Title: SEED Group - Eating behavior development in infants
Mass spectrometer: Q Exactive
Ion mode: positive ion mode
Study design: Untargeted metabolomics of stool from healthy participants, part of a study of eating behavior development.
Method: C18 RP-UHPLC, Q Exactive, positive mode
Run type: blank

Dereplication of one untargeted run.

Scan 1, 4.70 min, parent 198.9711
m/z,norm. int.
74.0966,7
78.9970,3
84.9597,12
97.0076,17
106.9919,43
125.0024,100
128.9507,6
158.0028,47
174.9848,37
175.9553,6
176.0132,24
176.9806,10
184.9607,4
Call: Not annotated.

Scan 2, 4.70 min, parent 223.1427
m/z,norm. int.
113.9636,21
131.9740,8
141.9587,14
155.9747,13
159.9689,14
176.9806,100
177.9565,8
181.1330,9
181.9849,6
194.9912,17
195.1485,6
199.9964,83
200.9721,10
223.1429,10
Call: Unassigned.

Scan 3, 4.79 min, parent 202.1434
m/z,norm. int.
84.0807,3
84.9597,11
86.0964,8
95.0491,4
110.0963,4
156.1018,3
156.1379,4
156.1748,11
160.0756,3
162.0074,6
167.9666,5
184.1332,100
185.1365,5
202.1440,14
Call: Ion formula C10H20NO3+; adduct and structure open. Estimated probability 0.99.
Annotated peaks: m/z 202.1440 C10H20NO3+ (precursor) | m/z 184.1332 C10H18NO2+ (H2O lost) | m/z 110.0963 C7H12N+ (C3H8O3 lost) | m/z 95.0491 C6H7O+ | m/z 86.0964 C5H12N+

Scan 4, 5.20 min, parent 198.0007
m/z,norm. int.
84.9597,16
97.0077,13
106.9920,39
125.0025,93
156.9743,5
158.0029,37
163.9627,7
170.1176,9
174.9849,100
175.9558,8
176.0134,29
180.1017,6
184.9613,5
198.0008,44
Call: Unassigned.

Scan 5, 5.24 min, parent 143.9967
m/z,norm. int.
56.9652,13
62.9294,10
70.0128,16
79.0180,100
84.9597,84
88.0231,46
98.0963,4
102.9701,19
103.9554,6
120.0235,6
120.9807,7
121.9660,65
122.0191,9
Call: No annotation.

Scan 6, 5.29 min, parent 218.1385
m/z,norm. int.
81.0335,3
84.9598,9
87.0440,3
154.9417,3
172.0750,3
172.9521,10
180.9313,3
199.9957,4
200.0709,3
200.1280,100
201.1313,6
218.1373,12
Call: Ion formula C10H20NO4+; adduct and structure open. Estimated probability 1.00.
Annotated peaks: m/z 218.1373 C10H20NO4+ (precursor) | m/z 200.1280 C10H18NO3+ (H2O lost)

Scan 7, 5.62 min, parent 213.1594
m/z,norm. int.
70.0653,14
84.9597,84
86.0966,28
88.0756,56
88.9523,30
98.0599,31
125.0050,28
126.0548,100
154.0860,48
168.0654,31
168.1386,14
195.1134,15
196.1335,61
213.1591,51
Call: Ion formula C11H21N2O2+; adduct and structure open. Estimated probability 0.96.
Annotated peaks: m/z 213.1591 C11H21N2O2+ (precursor) | m/z 196.1335 C11H18NO2+ (NH3 lost) | m/z 168.1386 C10H18NO+ (CH3NO lost) | m/z 154.0860 C8H12NO2+ (C3H9N lost) | m/z 126.0548 C6H8NO2+ (C5H13N lost) | m/z 98.0599 C5H8NO+ | m/z 88.0756 C4H10NO+ | m/z 86.0966 C5H12N+ | m/z 70.0653 C4H8N+

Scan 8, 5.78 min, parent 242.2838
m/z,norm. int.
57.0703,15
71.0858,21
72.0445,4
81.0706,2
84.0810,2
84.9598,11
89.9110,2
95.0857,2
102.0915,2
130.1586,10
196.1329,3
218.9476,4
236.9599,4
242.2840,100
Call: Ion formula C16H36N+; adduct and structure open. Estimated probability 1.00.
Annotated peaks: m/z 242.2840 C16H36N+ (precursor) | m/z 130.1586 C8H20N+ | m/z 71.0858 C5H11+ | m/z 57.0703 C4H9+
